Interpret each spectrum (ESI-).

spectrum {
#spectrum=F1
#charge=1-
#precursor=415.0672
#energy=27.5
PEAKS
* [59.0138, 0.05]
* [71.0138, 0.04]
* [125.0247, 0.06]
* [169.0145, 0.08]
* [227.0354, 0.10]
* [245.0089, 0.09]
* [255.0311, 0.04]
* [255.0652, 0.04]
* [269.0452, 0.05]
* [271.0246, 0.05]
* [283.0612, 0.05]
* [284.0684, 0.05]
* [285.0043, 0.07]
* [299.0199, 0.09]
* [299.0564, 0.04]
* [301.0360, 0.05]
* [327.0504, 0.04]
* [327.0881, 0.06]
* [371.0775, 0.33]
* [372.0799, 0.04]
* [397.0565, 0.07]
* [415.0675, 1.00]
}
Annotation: Likely formula C20H16O10 ([M-H]-, ion C20H15O10-).
Fragment ions: 59.0138 C2H3O2-; 71.0138 C3H3O2-; 125.0247 C6H5O3-; 169.0145 C7H5O5-; 227.0354 C13H7O4-; 269.0452 C15H9O5-; 283.0612 C16H11O5-; 284.0684 C16H12O5-•; 299.0564 C16H11O6-; 301.0360 C15H9O7-; 327.0504 C17H11O7- loss of C3H4O3; 327.0881 C18H15O6- loss of C2O4; 371.0775 C19H15O8- loss of CO2; 397.0565 C20H13O9- loss of H2O; 415.0675 C20H15O10- (precursor)

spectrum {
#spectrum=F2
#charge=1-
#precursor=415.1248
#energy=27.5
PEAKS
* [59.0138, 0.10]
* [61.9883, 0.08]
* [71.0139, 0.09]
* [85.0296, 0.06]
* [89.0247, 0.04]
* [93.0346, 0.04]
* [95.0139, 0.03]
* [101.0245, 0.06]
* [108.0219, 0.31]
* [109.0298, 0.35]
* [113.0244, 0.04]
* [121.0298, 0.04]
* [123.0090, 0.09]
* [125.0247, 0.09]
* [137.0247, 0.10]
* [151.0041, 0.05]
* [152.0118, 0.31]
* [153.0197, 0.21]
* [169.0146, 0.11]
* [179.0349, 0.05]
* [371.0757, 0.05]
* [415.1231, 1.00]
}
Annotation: The ion is C18H23O11-.
Fragment ions: 59.0138 C2H3O2-; 71.0139 C3H3O2-; 85.0296 C4H5O2-; 89.0247 C3H5O3-; 93.0346 C6H5O-; 95.0139 C5H3O2-; 101.0245 C4H5O3-; 108.0219 C6H4O2-•; 109.0298 C6H5O2-; 113.0244 C5H5O3-; 121.0298 C7H5O2-; 125.0247 C6H5O3-; 137.0247 C7H5O3-; 152.0118 C7H4O4-•; 153.0197 C7H5O4-; 169.0146 C7H5O5-; 179.0349 C9H7O4-; 415.1231 C18H23O11- (precursor)

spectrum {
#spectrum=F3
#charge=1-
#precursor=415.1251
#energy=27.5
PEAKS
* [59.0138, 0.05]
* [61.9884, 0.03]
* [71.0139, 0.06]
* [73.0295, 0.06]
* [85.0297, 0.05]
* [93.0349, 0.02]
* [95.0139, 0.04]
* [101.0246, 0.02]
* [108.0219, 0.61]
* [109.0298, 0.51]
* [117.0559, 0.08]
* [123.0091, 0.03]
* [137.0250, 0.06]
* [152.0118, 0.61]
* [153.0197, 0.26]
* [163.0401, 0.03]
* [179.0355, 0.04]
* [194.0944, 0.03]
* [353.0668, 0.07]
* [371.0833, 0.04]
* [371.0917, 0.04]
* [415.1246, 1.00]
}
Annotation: Likely formula C18H24O11 ([M-H]-, ion C18H23O11-).
Fragment ions: 59.0138 C2H3O2-; 71.0139 C3H3O2-; 73.0295 C3H5O2-; 85.0297 C4H5O2-; 93.0349 C6H5O-; 95.0139 C5H3O2-; 101.0246 C4H5O3-; 108.0219 C6H4O2-•; 109.0298 C6H5O2-; 117.0559 C5H9O3-; 137.0250 C7H5O3-; 152.0118 C7H4O4-•; 153.0197 C7H5O4-; 163.0401 C9H7O3-; 179.0355 C9H7O4-; 415.1246 C18H23O11- (precursor)

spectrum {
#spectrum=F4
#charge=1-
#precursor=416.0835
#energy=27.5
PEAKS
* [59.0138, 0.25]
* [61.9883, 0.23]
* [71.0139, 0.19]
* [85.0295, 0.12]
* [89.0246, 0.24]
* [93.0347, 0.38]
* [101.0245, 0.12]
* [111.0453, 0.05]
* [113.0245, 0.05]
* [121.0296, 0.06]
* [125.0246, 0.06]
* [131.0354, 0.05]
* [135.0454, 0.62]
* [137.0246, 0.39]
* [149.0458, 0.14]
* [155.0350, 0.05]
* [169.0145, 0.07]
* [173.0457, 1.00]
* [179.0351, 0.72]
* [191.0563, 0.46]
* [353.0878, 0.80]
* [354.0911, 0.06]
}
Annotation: The ion is C16H18NO12-.
Fragment ions: 59.0138 C2H3O2-; 71.0139 C3H3O2-; 85.0295 C4H5O2-; 89.0246 C3H5O3-; 93.0347 C6H5O-; 101.0245 C4H5O3-; 111.0453 C6H7O2-; 113.0245 C5H5O3-; 121.0296 C7H5O2-; 125.0246 C6H5O3-; 131.0354 C5H7O4-; 135.0454 C8H7O2-; 137.0246 C7H5O3-; 149.0458 C5H9O5-; 155.0350 C7H7O4-; 169.0145 C7H5O5-; 173.0457 C7H9O5-; 179.0351 C9H7O4-; 191.0563 C7H11O6-

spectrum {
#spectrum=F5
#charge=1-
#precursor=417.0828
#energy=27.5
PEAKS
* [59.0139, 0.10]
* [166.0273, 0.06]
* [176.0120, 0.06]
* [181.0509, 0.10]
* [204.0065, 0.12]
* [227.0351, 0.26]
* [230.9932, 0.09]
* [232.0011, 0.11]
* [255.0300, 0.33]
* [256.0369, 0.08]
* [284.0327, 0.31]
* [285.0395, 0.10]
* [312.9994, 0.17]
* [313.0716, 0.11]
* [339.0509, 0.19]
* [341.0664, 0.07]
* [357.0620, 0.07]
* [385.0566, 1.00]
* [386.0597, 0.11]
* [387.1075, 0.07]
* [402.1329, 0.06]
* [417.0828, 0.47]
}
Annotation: Likely formula C20H18O10 ([M-H]-, ion C20H17O10-).
Fragment ions: 59.0139 C2H3O2-; 181.0509 C9H9O4-; 227.0351 C13H7O4-; 284.0327 C15H8O6-•; 313.0716 C17H13O6-; 339.0509 C18H11O7- loss of C2H6O3; 341.0664 C18H13O7- loss of C2H4O3; 357.0620 C18H13O8- loss of C2H4O2; 385.0566 C19H13O9- loss of CH4O; 417.0828 C20H17O10- (precursor)
Ranked candidates for C20H18O10 [M-H]-: Kaempferol-3-O-arabinoside, O=c1c(OC2OCC(O)C(O)C2O)c(-c2ccc(O)cc2)oc2cc(O)cc(O)c12 (0.10); Juglanin, O=c1c(OC2OC(CO)C(O)C2O)c(-c2ccc(O)cc2)oc2cc(O)cc(O)c12 (0.08); other (0.82)

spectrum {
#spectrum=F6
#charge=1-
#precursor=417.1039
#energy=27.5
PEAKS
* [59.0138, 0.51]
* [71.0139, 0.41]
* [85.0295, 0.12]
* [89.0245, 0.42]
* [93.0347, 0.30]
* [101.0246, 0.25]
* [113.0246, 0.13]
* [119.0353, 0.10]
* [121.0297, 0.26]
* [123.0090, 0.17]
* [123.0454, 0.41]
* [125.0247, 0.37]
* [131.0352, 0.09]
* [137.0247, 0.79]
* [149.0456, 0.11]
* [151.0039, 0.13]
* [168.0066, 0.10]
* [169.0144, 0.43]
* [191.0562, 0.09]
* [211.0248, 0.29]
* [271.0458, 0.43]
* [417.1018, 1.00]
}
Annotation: Likely formula C17H22O12 ([M-H]-, ion C17H21O12-).
Fragment ions: 59.0138 C2H3O2-; 71.0139 C3H3O2-; 85.0295 C4H5O2-; 89.0245 C3H5O3-; 93.0347 C6H5O-; 101.0246 C4H5O3-; 113.0246 C5H5O3-; 119.0353 C4H7O4-; 121.0297 C7H5O2-; 123.0454 C7H7O2-; 125.0247 C6H5O3-; 131.0352 C5H7O4-; 137.0247 C7H5O3-; 149.0456 C5H9O5-; 168.0066 C7H4O5-•; 169.0144 C7H5O5-; 191.0562 C7H11O6-; 211.0248 C9H7O6-; 271.0458 C11H11O8-; 417.1018 C17H21O12- (precursor)
Ranked candidates for C17H22O12 [M-H]-: CC(C)(OC1OC(COC(=O)c2cc(O)c(O)c(O)c2)C(O)C(O)C1O)C(=O)O (in silico) (0.18); other (0.82)

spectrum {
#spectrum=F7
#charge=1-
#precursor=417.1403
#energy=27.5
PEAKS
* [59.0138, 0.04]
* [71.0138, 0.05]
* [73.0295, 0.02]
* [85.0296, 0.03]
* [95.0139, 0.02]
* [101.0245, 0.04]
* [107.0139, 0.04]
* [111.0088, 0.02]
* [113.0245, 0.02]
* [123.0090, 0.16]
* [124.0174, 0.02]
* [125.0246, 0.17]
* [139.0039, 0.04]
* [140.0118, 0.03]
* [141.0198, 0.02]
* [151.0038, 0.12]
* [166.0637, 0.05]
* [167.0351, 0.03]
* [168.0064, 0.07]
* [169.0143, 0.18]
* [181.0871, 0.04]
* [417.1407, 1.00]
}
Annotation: Likely formula C18H26O11 ([M-H]-, ion C18H25O11-). Likely class: Fatty Acyls.
Fragment ions: 59.0138 C2H3O2-; 71.0138 C3H3O2-; 73.0295 C3H5O2-; 85.0296 C4H5O2-; 95.0139 C5H3O2-; 101.0245 C4H5O3-; 111.0088 C5H3O3-; 113.0245 C5H5O3-; 124.0174 C6H4O3-•; 125.0246 C6H5O3-; 140.0118 C6H4O4-•; 141.0198 C6H5O4-; 166.0637 C9H10O3-•; 167.0351 C8H7O4-; 168.0064 C7H4O5-•; 169.0143 C7H5O5-; 181.0871 C10H13O3-; 417.1407 C18H25O11- (precursor)
Ranked candidates for C18H26O11 [M-H]-: CC(O)CC(C)OC1OC(COC(=O)c2cc(O)c(O)c(O)c2)C(O)C(O)C1O (in silico) (0.11); other (0.89)

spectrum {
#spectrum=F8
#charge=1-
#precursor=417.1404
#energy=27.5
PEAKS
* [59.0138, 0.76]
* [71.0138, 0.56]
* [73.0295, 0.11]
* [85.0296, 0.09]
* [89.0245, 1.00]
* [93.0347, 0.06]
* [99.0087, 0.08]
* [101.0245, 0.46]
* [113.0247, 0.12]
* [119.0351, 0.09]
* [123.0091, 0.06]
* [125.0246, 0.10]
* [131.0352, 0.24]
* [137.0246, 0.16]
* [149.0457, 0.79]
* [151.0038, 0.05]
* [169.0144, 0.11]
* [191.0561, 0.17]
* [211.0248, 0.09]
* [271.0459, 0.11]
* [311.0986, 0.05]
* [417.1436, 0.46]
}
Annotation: Likely formula C18H26O11 ([M-H]-, ion C18H25O11-).
Fragment ions: 59.0138 C2H3O2-; 71.0138 C3H3O2-; 73.0295 C3H5O2-; 85.0296 C4H5O2-; 89.0245 C3H5O3-; 93.0347 C6H5O-; 99.0087 C4H3O3-; 101.0245 C4H5O3-; 113.0247 C5H5O3-; 119.0351 C4H7O4-; 125.0246 C6H5O3-; 131.0352 C5H7O4-; 137.0246 C7H5O3-; 149.0457 C5H9O5-; 169.0144 C7H5O5-; 191.0561 C7H11O6-; 211.0248 C9H7O6-; 271.0459 C11H11O8-; 311.0986 C11H19O10-; 417.1436 C18H25O11- (precursor)
Ranked candidates for C18H26O11 [M-H]-: OCC1(O)COC(OCC2OC(OCc3ccc(O)cc3)C(O)C(O)C2O)C1O (0.49); OCC1(O)COC(OCC2OC(OCc3ccccc3O)C(O)C(O)C2O)C1O (in silico) (0.03); other (0.48)

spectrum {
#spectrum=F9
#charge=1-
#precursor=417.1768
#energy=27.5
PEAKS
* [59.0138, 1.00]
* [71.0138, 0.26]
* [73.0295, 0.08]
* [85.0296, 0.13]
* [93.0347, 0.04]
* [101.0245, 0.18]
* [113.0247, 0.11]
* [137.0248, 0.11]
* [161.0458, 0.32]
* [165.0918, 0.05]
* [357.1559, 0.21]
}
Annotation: The ion is C19H29O10-.
Fragment ions: 59.0138 C2H3O2-; 71.0138 C3H3O2-; 73.0295 C3H5O2-; 85.0296 C4H5O2-; 93.0347 C6H5O-; 101.0245 C4H5O3-; 113.0247 C5H5O3-; 137.0248 C7H5O3-; 161.0458 C6H9O5-; 165.0918 C10H13O2-; 357.1559 C17H25O8- loss of C2H4O2

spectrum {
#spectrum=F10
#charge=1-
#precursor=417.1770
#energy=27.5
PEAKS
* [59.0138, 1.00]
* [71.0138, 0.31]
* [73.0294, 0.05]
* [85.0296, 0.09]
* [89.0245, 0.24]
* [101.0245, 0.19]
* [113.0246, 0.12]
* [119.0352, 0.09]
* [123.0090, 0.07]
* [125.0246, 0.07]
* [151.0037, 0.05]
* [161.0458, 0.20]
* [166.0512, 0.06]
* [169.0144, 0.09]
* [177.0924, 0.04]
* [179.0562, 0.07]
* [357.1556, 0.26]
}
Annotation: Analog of 2-(6-hydroxy-2,6-dimethylocta-2,7-dienoxy)-6-(hydroxymethyl)oxane-3,4,5-triol (C=CC(C)(O)CCC=C(C)COC1OC(CO)C(O)C(O)C1O); mass difference +86.0004, +C3H2O3. (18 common, 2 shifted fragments) Likely C19H30O10, observed as [M-H]-. The link is tentative.
Fragment ions: 59.0138 C2H3O2-; 71.0138 C3H3O2-; 73.0294 C3H5O2-; 85.0296 C4H5O2-; 89.0245 C3H5O3-; 101.0245 C4H5O3-; 113.0246 C5H5O3-; 119.0352 C4H7O4-; 125.0246 C6H5O3-; 161.0458 C6H9O5-; 169.0144 C7H5O5-

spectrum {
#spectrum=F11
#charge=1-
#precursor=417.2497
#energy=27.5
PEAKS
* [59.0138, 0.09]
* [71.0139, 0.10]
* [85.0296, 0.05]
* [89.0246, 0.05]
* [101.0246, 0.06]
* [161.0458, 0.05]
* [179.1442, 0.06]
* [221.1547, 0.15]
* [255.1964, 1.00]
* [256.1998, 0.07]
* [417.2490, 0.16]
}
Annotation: Likely formula C21H38O8 ([M-H]-, ion C21H37O8-).
Fragment ions: 59.0138 C2H3O2-; 71.0139 C3H3O2-; 85.0296 C4H5O2-; 89.0246 C3H5O3-; 101.0246 C4H5O3-; 161.0458 C6H9O5-; 179.1442 C12H19O-; 221.1547 C14H21O2-; 255.1964 C15H27O3-; 417.2490 C21H37O8- (precursor)

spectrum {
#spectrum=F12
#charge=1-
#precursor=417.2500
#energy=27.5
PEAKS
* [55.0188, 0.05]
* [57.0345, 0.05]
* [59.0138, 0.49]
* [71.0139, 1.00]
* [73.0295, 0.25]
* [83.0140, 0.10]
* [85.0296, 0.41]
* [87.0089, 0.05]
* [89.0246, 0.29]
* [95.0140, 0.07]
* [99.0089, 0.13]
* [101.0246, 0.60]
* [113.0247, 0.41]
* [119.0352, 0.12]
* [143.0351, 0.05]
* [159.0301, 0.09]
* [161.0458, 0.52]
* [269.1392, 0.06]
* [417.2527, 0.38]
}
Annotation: Likely formula C21H38O8 ([M-H]-, ion C21H37O8-). Likely class: Prenol lipids.
Fragment ions: 55.0188 C3H3O-; 57.0345 C3H5O-; 59.0138 C2H3O2-; 71.0139 C3H3O2-; 73.0295 C3H5O2-; 83.0140 C4H3O2-; 85.0296 C4H5O2-; 87.0089 C3H3O3-; 89.0246 C3H5O3-; 95.0140 C5H3O2-; 99.0089 C4H3O3-; 101.0246 C4H5O3-; 113.0247 C5H5O3-; 119.0352 C4H7O4-; 143.0351 C6H7O4-; 159.0301 C6H7O5-; 161.0458 C6H9O5-; 269.1392 C14H21O5-; 417.2527 C21H37O8- (precursor)

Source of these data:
Organism listed for the study: Quercus aliena var. acutiserrata
Mass spectrometer: Q Exactive
Dataset: Reference metabolome of Quercus aliena var. acutiserrata, several tissues, redundant spectra removed
